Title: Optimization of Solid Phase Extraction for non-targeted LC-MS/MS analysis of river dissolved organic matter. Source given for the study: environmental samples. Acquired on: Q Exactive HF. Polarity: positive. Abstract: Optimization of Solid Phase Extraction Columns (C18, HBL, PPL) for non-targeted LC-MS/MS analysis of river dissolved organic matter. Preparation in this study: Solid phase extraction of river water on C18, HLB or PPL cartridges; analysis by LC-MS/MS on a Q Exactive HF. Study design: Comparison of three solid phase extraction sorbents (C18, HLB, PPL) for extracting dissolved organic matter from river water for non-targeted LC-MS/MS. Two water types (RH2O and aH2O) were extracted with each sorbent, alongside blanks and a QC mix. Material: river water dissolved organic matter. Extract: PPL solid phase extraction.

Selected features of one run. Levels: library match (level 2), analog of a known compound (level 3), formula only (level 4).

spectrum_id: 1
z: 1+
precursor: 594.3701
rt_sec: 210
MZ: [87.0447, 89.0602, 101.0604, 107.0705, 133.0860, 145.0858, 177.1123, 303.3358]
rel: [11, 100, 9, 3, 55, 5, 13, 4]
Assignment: Ion C25H56NO14+, likely [M+NH4]+ of C25H52O14; structure open. Class: Glycerolipids.
Peak assignments: 87.0447: C4H7O2+; 89.0602: C4H9O2+; 101.0604: C5H9O2+; 133.0860: C6H13O3+; 145.0858: C7H13O3+; 177.1123: C8H17O4+
Ranked candidates for C25H52O14 [M+NH4]+: OCCOCCOCCOCCOCCOCCOCC(O)COCCOCCOCCOCCOCCO (in silico): 0.07; OCCOCCOCCOCCOCCOCCOCCOCCOCCOCCOCCOCC(O)CO (in silico): 0.05; COC(O)COCCOCCOCCOCCOCCOCCOCCOCCOCCOCCOCCO: 0.04; OCCOCCOCCOCCOCCOCCOCCOCC(O)COCCOCCOCCOCCO (in silico): 0.03; something else: 0.81

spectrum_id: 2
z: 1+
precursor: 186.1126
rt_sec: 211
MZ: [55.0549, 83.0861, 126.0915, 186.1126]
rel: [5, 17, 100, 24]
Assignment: The ion is C9H16NO3+.
Peak assignments: 55.0549: C4H7+; 83.0861: C6H11+; 126.0915: C7H12NO+ (loss of C2H4O2); 186.1126: C9H16NO3+ precursor

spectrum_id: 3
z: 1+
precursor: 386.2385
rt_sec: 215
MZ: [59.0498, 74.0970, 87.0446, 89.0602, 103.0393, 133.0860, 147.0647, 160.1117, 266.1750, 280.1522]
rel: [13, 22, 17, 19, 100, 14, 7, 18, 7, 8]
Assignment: The ion is C16H36NO9+.
Peak assignments: 59.0498: C3H7O+; 87.0446: C4H7O2+; 89.0602: C4H9O2+; 103.0393: C4H7O3+; 133.0860: C6H13O3+; 147.0647: C6H11O4+; 160.1117: C11H14N+; 266.1750: C15H24NO3+

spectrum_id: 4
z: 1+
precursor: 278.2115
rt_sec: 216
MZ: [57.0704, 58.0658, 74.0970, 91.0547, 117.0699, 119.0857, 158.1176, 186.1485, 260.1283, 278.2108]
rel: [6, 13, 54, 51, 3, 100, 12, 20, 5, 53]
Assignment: The ion is C17H28NO2+.
Peak assignments: 57.0704: C4H9+; 58.0658: C3H8N+; 74.0970: C4H12N+; 91.0547: C7H7+; 119.0857: C9H11+; 158.1176: C8H16NO2+; 186.1485: C10H20NO2+ (loss of C7H8); 278.2108: C17H28NO2+ precursor
Ranked candidates for C17H28NO2 [M]+: C[N+](C)(CCCCCCCC(=O)O)Cc1ccccc1 (in silico): 0.17; something else: 0.83

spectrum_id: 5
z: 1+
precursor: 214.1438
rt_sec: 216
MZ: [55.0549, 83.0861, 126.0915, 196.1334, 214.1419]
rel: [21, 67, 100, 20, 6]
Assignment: The ion is C11H20NO3+.
Peak assignments: 55.0549: C4H7+; 83.0861: C6H11+; 126.0915: C7H12NO+ (loss of C4H8O2); 196.1334: C11H18NO2+ (loss of H2O); 214.1419: C11H20NO3+ precursor

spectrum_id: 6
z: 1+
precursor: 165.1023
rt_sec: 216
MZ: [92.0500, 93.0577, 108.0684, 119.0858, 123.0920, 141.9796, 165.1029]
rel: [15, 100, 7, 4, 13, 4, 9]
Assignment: Ion C9H13N2O+, likely [M+H]+ of C9H12N2O; structure open. Class: Benzene and substituted derivatives.
Peak assignments: 92.0500: C6H6N+ (loss of C3H7NO); 93.0577: C6H7N+•; 123.0920: C7H11N2+ (loss of C2H2O); 165.1029: C9H13N2O+ precursor
Ranked candidates for C9H12N2O [M+H]+: N-methyl-N'-phenylacetohydrazide, CC(=O)N(C)Nc1ccccc1: 0.48; something else: 0.52

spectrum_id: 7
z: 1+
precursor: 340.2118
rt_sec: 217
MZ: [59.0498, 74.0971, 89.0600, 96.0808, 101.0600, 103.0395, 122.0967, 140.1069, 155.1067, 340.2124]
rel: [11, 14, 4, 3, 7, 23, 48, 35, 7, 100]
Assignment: Ion C18H30NO5+, likely [M+H]+ of C18H29NO5; structure open.
Peak assignments: 59.0498: C3H7O+; 74.0971: C4H12N+; 96.0808: C6H10N+; 101.0600: C5H9O2+; 103.0395: C4H7O3+; 122.0967: C8H12N+; 140.1069: C8H14NO+; 155.1067: C9H15O2+; 340.2124: C18H30NO5+ precursor

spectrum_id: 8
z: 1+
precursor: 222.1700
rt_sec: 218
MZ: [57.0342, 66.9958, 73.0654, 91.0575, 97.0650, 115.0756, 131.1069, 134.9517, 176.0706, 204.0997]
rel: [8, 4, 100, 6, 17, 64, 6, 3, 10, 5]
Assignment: Ion C10H24NO4+, likely [M+NH4]+ of C10H20O4; structure open.
Peak assignments: 57.0342: C3H5O+; 73.0654: C4H9O+; 97.0650: C6H9O+; 115.0756: C6H11O2+; 131.1069: C7H15O2+ (loss of C3H9NO2)

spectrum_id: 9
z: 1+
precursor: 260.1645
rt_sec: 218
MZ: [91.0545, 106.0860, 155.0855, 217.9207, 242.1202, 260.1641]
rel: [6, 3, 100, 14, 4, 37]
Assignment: The ion is C16H22NO2+.
Peak assignments: 91.0545: C7H7+; 155.0855: C12H11+; 260.1641: C16H22NO2+ precursor

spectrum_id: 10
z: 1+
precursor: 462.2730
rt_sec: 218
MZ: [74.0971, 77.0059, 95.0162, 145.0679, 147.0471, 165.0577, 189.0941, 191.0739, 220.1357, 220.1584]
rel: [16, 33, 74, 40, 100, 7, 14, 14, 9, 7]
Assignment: Unassigned.

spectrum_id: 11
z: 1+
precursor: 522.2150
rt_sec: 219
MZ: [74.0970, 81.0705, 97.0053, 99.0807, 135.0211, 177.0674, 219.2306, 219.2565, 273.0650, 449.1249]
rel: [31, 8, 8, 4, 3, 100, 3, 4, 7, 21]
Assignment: Unknown.

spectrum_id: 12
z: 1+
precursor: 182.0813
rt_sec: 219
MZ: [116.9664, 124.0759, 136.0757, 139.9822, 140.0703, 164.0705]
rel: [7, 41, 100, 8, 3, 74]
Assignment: The ion is C9H12NO3+.
Peak assignments: 124.0759: C7H10NO+ (loss of C2H2O2); 136.0757: C8H10NO+ (loss of CH2O2); 164.0705: C9H10NO2+ (loss of H2O)

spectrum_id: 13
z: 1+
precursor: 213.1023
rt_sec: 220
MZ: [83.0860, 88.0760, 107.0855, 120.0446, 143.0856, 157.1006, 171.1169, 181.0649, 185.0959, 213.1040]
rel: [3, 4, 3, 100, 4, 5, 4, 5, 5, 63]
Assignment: Ion C13H13N2O+, likely [M+H]+ of C13H12N2O; structure open.
Peak assignments: 120.0446: C7H6NO+ (loss of C6H7N); 157.1006: C12H13+ (loss of CN2O); 213.1040: C13H13N2O+ precursor
Ranked candidates for C13H12N2O [M+H]+: bis(4-aminophenyl)methanone, Nc1ccc(C(=O)c2ccc(N)cc2)cc1: 0.10; something else: 0.90

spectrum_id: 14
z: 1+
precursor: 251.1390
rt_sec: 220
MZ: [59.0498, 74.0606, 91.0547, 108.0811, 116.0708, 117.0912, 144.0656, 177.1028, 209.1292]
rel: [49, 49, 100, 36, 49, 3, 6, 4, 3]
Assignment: C13H18N2O3, seen as [M+H]+. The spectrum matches Lacosamide, COCC(NC(C)=O)C(=O)NCc1ccccc1 (MSI level 2). Belongs to Organic acids and derivatives > Carboxylic acids and derivatives.
Peak assignments: 74.0606: C3H8NO+; 91.0547: C7H7+ benzyl/tropylium; 108.0811: C7H10N+; 116.0708: C5H10NO2+; 144.0656: C6H10NO3+; 177.1028: C10H13N2O+ (loss of C3H6O2); 209.1292: C11H17N2O2+ (loss of C2H2O)

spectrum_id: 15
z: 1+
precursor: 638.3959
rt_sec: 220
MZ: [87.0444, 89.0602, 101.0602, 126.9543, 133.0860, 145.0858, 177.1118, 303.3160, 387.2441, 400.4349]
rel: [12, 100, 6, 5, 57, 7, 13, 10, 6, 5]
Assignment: Ion C27H60NO15+, likely [M+NH4]+ of C27H56O15; structure open. Class: Glycerolipids.
Peak assignments: 87.0444: C4H7O2+; 89.0602: C4H9O2+; 101.0602: C5H9O2+; 133.0860: C6H13O3+; 145.0858: C7H13O3+; 177.1118: C8H17O4+
Ranked candidates for C27H56O15 [M+NH4]+: OCCOCCOCCOCCOCCOCCOCCOCCOCCOCCOCCOCOCCOCCO: 0.11; OCCOCCOCCOCCOCCOCCOCC(O)COCCOCCOCCOCCOCCOCCO (in silico): 0.10; something else: 0.79

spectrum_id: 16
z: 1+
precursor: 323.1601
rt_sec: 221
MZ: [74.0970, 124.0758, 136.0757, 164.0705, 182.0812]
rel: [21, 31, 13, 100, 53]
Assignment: Tentative composition C16H23N2O5+.
Peak assignments: 74.0970: C4H12N+; 124.0758: C7H10NO+; 136.0757: C8H10NO+; 164.0705: C9H10NO2+; 182.0812: C9H12NO3+

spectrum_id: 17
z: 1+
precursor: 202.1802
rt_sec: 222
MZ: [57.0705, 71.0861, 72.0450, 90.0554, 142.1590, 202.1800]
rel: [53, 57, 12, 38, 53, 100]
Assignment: Ion C11H24NO2+, likely [M+H]+ of C11H23NO2; structure open. Class: Carboxylic acids and derivatives.
Peak assignments: 57.0705: C4H9+; 71.0861: C5H11+; 72.0450: C3H6NO+; 90.0554: C3H8NO2+; 142.1590: C9H20N+ (loss of C2H4O2); 202.1800: C11H24NO2+ precursor

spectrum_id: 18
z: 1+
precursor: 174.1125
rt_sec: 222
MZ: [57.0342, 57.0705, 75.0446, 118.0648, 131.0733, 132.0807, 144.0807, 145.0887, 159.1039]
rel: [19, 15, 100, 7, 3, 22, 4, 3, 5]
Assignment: The ion is C8H16NO3+.
Peak assignments: 57.0342: C3H5O+; 57.0705: C4H9+; 75.0446: C3H7O2+ (loss of C5H9NO)

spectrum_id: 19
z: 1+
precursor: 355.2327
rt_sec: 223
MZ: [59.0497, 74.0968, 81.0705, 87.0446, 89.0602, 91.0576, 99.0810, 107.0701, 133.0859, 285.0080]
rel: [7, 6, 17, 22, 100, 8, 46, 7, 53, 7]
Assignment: Ion C16H35O8+, likely [M+H]+ of C16H34O8; structure open. Class: Organooxygen compounds.
Peak assignments: 59.0497: C3H7O+; 81.0705: C6H9+; 87.0446: C4H7O2+; 89.0602: C4H9O2+; 99.0810: C6H11O+; 107.0701: C4H11O3+; 133.0859: C6H13O3+
Ranked candidates for C16H34O8 [M+H]+: CCC(CO)(COCCOCCO)COCCOCCOCCO (in silico): 0.11; OCCOCCOCCOCCCCOCCOCCOCCO: 0.05; something else: 0.84

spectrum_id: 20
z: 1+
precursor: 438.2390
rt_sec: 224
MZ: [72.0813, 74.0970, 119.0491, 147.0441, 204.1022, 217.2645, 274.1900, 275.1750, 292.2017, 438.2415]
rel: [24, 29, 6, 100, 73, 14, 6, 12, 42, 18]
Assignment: Tentative: Dicoumaroyl Spermidine (C25H31N3O4, [M+H]+), C(=CC(=O)NCCCNCCCCNC(=O)C=Cc1ccc(O)cc1)c1ccc(O)cc1, or a close isomer. Class: Benzene and substituted derivatives.
Peak assignments: 72.0813: C4H10N+; 119.0491: C8H7O+; 147.0441: C9H7O2+; 204.1022: C12H14NO2+; 275.1750: C16H23N2O2+; 292.2017: C16H26N3O2+; 438.2415: C25H32N3O4+ precursor

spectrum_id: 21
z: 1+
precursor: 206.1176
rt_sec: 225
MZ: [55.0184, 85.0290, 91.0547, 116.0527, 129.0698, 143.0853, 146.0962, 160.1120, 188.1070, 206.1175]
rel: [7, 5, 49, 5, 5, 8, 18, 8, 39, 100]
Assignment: The ion is C12H16NO2+.
Peak assignments: 55.0184: C3H3O+; 85.0290: C4H5O2+; 91.0547: C7H7+; 129.0698: C10H9+ (loss of C2H7NO2); 143.0853: C11H11+ (loss of CH5NO2); 146.0962: C10H12N+ (loss of C2H4O2); 160.1120: C11H14N+ (loss of CH2O2); 188.1070: C12H14NO+ (loss of H2O); 206.1175: C12H16NO2+ precursor

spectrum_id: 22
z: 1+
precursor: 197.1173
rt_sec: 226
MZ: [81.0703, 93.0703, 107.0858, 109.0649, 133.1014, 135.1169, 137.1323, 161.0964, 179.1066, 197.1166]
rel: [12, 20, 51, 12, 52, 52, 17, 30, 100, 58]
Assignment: Level 2: Loliolide | C11H16O3 | [M+H]+ | CC1(C)CC(O)CC2(C)OC(=O)C=C12. Class: Organoheterocyclic compounds > Benzofurans.
Peak assignments: 81.0703: C6H9+; 93.0703: C7H9+; 107.0858: C8H11+ (loss of C3H6O3); 109.0649: C7H9O+ (loss of C4H8O2); 133.1014: C10H13+ (loss of CH2O2 + H2O); 135.1169: C10H15+ (loss of CH2O3); 161.0964: C11H13O+ (loss of 2 H2O); 179.1066: C11H15O2+ (loss of H2O); 197.1166: C11H17O3+ precursor

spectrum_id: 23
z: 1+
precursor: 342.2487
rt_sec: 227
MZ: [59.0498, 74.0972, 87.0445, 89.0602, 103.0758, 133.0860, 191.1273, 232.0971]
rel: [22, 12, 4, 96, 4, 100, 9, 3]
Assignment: Ion C15H36NO7+, likely [M+NH4]+ of C15H32O7; structure open. Class: Organooxygen compounds.
Peak assignments: 59.0498: C3H7O+; 87.0445: C4H7O2+; 89.0602: C4H9O2+; 103.0758: C5H11O2+; 133.0860: C6H13O3+
Ranked candidates for C15H32O7 [M+NH4]+: CC(CO)OCC(C)OCC(C)OCCOCCOCCO (in silico): 0.06; CC(O)COC(C)COC(C)COCCOCCOCCO (in silico): 0.06; CCOCCOCCOCCOCCOCCOCCOC: 0.06; something else: 0.82

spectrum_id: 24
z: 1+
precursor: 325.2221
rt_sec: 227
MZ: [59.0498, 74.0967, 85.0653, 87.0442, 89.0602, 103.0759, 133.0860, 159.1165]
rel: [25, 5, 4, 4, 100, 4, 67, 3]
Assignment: Ion C15H33O7+, likely [M+H]+ of C15H32O7; structure open. Class: Organooxygen compounds.
Peak assignments: 59.0498: C3H7O+; 87.0442: C4H7O2+; 89.0602: C4H9O2+; 133.0860: C6H13O3+
Ranked candidates for C15H32O7 [M+H]+: OCCCOCCCOCCCOCCOCCOCCO (in silico): 0.13; CC(O)COC(C)COC(C)COCCOCCOCCO (in silico): 0.07; something else: 0.80

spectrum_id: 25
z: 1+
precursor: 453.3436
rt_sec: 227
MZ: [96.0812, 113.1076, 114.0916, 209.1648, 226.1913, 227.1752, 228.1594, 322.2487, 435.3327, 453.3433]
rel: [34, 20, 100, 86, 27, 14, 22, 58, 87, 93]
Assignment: The ion is C24H45N4O4+. Class: Lactams.
Peak assignments: 96.0812: C6H10N+; 113.1076: C6H13N2+; 114.0916: C6H12NO+; 209.1648: C12H21N2O+; 226.1913: C12H24N3O+; 227.1752: C12H23N2O2+; 228.1594: C12H22NO3+; 322.2487: C18H32N3O2+; 435.3327: C24H43N4O3+ (loss of H2O); 453.3433: C24H45N4O4+ precursor

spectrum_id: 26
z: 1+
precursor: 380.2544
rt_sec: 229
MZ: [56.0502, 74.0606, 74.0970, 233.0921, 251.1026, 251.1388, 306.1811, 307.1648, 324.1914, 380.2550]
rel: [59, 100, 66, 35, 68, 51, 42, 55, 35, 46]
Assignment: Celiprolol, C20H33N3O4, [M+H]+, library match (level 2). SMILES CCN(CC)C(=O)Nc1ccc(OCC(O)CNC(C)(C)C)c(C(C)=O)c1. (Organooxygen compounds).
Peak assignments: 56.0502: C3H6N+; 74.0606: C3H8NO+; 74.0970: C4H12N+; 251.1026: C12H15N2O4+; 251.1388: C13H19N2O3+; 306.1811: C16H24N3O3+ (loss of C4H10O); 307.1648: C16H23N2O4+ (loss of C4H11N); 324.1914: C16H26N3O4+ (loss of C4H8); 380.2550: C20H34N3O4+ precursor

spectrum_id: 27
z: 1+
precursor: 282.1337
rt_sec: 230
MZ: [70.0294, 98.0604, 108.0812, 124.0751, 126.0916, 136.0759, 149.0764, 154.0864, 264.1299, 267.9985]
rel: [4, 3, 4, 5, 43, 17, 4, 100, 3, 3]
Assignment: The ion is C14H20NO5+.
Peak assignments: 70.0294: C3H4NO+; 124.0751: C7H10NO+; 126.0916: C7H12NO+; 136.0759: C8H10NO+; 154.0864: C8H12NO2+

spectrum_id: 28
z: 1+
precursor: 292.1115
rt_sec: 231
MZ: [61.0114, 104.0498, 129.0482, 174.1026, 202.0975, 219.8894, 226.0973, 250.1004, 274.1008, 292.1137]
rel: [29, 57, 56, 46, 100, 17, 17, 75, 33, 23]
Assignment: Ion C14H18N3O2S+, likely [M+H]+ of C14H17N3O2S; structure open. Class: Azoles.
Peak assignments: 61.0114: C2H5S+; 104.0498: C7H6N+; 129.0482: C5H9N2S+; 174.1026: C10H12N3+; 202.0975: C11H12N3O+ (loss of C3H6OS); 226.0973: C13H12N3O+ (loss of CH6OS); 250.1004: C12H16N3OS+ (loss of C2H2O); 274.1008: C14H16N3OS+ (loss of H2O); 292.1137: C14H18N3O2S+ precursor
Ranked candidates for C14H17N3O2S [M+H]+: CSCC(=O)Nc1c(C)n(C)n(-c2ccccc2)c1=O: 0.15; CSCc1c(NC(C)=O)c(=O)n(-c2ccccc2)n1C (in silico): 0.06; something else: 0.79

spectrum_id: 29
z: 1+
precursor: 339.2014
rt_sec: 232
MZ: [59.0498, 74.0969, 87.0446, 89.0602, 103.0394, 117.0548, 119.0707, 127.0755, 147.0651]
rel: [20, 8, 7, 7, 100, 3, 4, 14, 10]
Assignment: Ion C15H31O8+, likely [M+H]+ of C15H30O8; structure open.
Peak assignments: 59.0498: C3H7O+; 87.0446: C4H7O2+; 89.0602: C4H9O2+; 103.0394: C4H7O3+; 119.0707: C5H11O3+; 127.0755: C7H11O2+; 147.0651: C6H11O4+

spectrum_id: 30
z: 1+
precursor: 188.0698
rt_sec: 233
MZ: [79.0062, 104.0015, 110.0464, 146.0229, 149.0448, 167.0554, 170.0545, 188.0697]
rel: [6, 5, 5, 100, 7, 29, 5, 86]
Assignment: Best structure, with high confidence: Deethylatrazine, CC(C)Nc1nc(N)nc(Cl)n1 (C6H10ClN5, [M+H]+). Class: Triazines.
Ranked candidates for C6H10ClN5 [M+H]+: Deethylatrazine, CC(C)Nc1nc(N)nc(Cl)n1: 0.90; something else: 0.10

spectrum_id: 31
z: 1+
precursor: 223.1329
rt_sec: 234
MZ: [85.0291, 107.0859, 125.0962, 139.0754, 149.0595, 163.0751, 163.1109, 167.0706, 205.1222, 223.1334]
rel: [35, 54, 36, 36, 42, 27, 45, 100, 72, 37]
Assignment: The ion is C13H19O3+.
Peak assignments: 85.0291: C4H5O2+; 107.0859: C8H11+; 125.0962: C8H13O+ (loss of C5H6O2); 139.0754: C8H11O2+ (loss of C5H8O); 149.0595: C9H9O2+ (loss of C4H10O); 163.0751: C10H11O2+ (loss of C3H8O); 167.0706: C9H11O3+ (loss of C4H8); 205.1222: C13H17O2+ (loss of H2O); 223.1334: C13H19O3+ precursor

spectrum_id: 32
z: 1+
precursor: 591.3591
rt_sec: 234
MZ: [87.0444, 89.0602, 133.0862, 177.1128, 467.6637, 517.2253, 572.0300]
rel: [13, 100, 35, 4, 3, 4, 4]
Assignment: Best structure, with high confidence: HO-PEG13-OH, OCCOCCOCCOCCOCCOCCOCCOCCOCCOCCOCCOCCOCCO (C26H54O14, [M+H]+). Class: Organooxygen compounds.
Peak assignments: 87.0444: C4H7O2+; 89.0602: C4H9O2+; 133.0862: C6H13O3+
Ranked candidates for C26H54O14 [M+H]+: HO-PEG13-OH, OCCOCCOCCOCCOCCOCCOCCOCCOCCOCCOCCOCCOCCO: 0.96; something else: 0.04

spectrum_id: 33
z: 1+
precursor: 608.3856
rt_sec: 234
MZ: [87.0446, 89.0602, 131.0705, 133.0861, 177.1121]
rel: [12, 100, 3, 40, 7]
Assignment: Best structure, with high confidence: HO-PEG13-OH, OCCOCCOCCOCCOCCOCCOCCOCCOCCOCCOCCOCCOCCO (C26H54O14, [M+NH4]+). Class: Organooxygen compounds.
Peak assignments: 87.0446: C4H7O2+; 89.0602: C4H9O2+; 133.0861: C6H13O3+; 177.1121: C8H17O4+
Ranked candidates for C26H54O14 [M+NH4]+: HO-PEG13-OH, OCCOCCOCCOCCOCCOCCOCCOCCOCCOCCOCCOCCOCCO: 0.97; something else: 0.03

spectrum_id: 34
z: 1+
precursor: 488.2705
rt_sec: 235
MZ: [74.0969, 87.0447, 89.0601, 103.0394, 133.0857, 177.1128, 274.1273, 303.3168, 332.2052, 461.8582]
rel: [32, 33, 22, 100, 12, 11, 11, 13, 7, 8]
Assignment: The ion is C20H42NO12+. Class: Carboxylic acids and derivatives.
Peak assignments: 87.0447: C4H7O2+; 89.0601: C4H9O2+; 103.0394: C4H7O3+; 133.0857: C6H13O3+; 177.1128: C8H17O4+

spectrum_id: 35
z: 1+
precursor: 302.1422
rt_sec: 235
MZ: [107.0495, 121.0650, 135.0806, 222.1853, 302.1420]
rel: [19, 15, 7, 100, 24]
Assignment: Putatively Tapentadol O-sulfate (C14H23NO4S, [M+H]+): CCC(c1cccc(OS(=O)(=O)O)c1)C(C)CN(C)C.
Peak assignments: 107.0495: C7H7O+; 121.0650: C8H9O+; 135.0806: C9H11O+; 222.1853: C14H24NO+ (loss of SO3); 302.1420: C14H24NO4S+ precursor

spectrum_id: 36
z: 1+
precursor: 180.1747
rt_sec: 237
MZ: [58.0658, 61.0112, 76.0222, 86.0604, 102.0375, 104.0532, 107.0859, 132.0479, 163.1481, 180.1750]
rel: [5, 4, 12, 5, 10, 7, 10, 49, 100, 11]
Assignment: The ion is C12H22N+.
Peak assignments: 58.0658: C3H8N+; 107.0859: C8H11+ (loss of C4H11N); 163.1481: C12H19+ (loss of NH3); 180.1750: C12H22N+ precursor

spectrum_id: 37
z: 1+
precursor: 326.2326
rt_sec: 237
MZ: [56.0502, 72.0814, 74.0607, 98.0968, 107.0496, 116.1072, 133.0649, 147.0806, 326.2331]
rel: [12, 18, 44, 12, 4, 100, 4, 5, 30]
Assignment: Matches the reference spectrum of Bisoprolol. Formula C18H31NO4, ion [M+H]+, structure CC(C)NCC(O)COc1ccc(COCCOC(C)C)cc1. Compound class: Benzene and substituted derivatives.
Peak assignments: 56.0502: C3H6N+; 72.0814: C4H10N+; 74.0607: C3H8NO+; 98.0968: C6H12N+; 107.0496: C7H7O+ hydroxybenzyl; 116.1072: C6H14NO+; 133.0649: C9H9O+; 147.0806: C10H11O+; 326.2331: C18H32NO4+ precursor

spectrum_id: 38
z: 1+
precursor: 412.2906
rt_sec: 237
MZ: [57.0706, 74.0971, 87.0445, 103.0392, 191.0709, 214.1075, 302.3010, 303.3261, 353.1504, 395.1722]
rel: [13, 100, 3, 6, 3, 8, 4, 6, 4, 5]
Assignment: Unassigned.
